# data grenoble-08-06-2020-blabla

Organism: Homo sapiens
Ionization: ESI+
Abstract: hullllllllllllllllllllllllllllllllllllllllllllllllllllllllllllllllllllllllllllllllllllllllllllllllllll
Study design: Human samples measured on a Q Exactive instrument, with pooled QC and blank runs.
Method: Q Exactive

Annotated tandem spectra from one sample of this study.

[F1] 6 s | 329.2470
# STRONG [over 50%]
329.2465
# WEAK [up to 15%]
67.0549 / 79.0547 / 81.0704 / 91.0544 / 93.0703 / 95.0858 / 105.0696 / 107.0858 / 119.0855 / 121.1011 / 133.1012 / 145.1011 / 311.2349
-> Composition C22H33O2+; not identified further. Estimated probability 1.00.

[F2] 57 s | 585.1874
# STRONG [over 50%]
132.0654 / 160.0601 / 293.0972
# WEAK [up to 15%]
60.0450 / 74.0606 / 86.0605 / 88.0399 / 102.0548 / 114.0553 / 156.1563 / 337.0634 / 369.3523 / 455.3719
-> Composition C20H33N4O16+; not identified further. Likely class: Carboxylic acids and derivatives. Estimated probability 0.99.

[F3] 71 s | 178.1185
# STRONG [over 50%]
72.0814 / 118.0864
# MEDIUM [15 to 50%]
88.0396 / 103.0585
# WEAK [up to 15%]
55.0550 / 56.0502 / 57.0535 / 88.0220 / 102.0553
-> Assigned ions: 118.0864 C5H12NO2+, 102.0553 C4H8NO2+, 88.0396 C3H6NO2+, 72.0814 C4H10N+, 56.0502 C3H6N+, 55.0550 C4H7+. Composition C6H16N3O3+; not identified further. Estimated probability 0.97.
Candidates for C6H12N2O3 [M+NH4]+, with the chance of each: N-carbamoyl-valine, CC(C)C(NC(N)=O)C(=O)O (0.38) | something else (0.62)

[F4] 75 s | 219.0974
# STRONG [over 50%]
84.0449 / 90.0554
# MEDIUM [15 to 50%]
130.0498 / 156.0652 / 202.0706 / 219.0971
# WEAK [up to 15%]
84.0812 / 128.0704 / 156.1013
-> Assigned ions: 90.0554 C3H8NO2+, 84.0449 C4H6NO+. Gamma-Glutamylalanine, C8H14N2O5, [M+H]+, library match (level 2). SMILES CC(NC(=O)CCC(N)C(=O)O)C(=O)O

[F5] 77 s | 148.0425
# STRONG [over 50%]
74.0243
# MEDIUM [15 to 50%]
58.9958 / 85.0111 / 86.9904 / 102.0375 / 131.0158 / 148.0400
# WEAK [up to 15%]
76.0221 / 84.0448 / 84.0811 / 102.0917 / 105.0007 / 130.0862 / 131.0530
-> Composition C5H10NO2S+; not identified further. Estimated probability 1.00.
Candidates for C5H9NO2S [M+H]+, with the chance of each: S-Vinylcysteine, C=CSCC(N)C(=O)O (0.24) | 2-amino-4-sulfanylidenepentanoic acid, CC(=S)CC(N)C(=O)O (0.07) | 2-amino-3-[(2R)-thiiran-2-yl]propanoic acid, NC(CC1CS1)C(=O)O (0.05) | 2-amino-2-prop-2-enylsulfanylacetic acid, C=CCSC(N)C(=O)O (0.05) | something else (0.59)

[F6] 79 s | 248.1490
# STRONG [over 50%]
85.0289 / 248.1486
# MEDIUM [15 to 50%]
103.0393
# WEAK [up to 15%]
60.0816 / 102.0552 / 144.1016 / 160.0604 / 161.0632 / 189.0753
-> Lipid: CAR 4:0;O (C11H21NO5, [M+H]+). Only the carbons, unsaturation and extra oxygens of the chain are known.

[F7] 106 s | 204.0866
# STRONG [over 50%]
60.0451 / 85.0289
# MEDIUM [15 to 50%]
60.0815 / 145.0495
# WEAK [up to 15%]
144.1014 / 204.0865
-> Composition C8H14NO5+; not identified further. Estimated probability 0.99.

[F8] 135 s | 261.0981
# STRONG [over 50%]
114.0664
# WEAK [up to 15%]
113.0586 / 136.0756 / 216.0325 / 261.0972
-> Ion C12H13N4O3+, likely [M+H]+ of C12H12N4O3; structure open. Estimated probability 0.78.
Candidates for C12H12N4O3 [M+H]+, with the chance of each: CN1C(N)=NC(=O)C1C1(O)C(=O)Nc2ccccc21 (0.36) | something else (0.64)

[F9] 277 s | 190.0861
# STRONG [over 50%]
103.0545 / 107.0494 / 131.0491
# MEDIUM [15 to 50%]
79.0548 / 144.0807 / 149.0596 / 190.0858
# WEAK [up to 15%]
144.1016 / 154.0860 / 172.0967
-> Peaks explained: 131.0491 C9H7O+, 107.0494 C7H7O+, 103.0545 C8H7+. Composition C11H12NO2+; not identified further. Estimated probability 1.00.

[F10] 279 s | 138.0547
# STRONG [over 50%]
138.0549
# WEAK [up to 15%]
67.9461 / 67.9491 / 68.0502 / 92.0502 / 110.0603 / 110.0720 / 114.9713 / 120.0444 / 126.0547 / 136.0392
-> Composition C7H8NO2+; not identified further. Estimated probability 1.00.

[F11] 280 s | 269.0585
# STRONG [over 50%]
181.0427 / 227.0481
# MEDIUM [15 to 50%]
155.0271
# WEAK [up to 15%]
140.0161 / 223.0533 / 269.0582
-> Fragment formulas: 227.0481 C9H11N2O3S+, 223.0533 C10H11N2O2S+, 181.0427 C8H9N2OS+, 155.0271 C6H7N2OS+. Ion C11H13N2O4S+, likely [M+H]+ of C11H12N2O4S; structure open. Estimated probability 0.94.

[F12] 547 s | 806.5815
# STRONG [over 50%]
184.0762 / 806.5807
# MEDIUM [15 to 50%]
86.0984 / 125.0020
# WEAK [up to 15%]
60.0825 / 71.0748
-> Composition C45H86KNO6P+; not identified further. This ion alone may not settle the call. Estimated probability 0.96.

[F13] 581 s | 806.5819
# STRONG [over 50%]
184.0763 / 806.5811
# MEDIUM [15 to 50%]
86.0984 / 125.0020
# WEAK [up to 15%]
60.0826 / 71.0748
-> Composition C45H86KNO6P+; not identified further. This ion alone may not settle the call. Estimated probability 0.98.

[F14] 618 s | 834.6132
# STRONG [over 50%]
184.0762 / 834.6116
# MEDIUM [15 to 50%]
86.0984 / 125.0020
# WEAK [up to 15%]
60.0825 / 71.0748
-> Composition C47H90KNO6P+; not identified further. This ion alone may not settle the call. Estimated probability 0.98.

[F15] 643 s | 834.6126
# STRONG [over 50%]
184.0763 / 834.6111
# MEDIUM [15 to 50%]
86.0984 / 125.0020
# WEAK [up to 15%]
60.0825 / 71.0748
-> Composition C47H90KNO6P+; not identified further. This ion alone may not settle the call. Estimated probability 0.98.
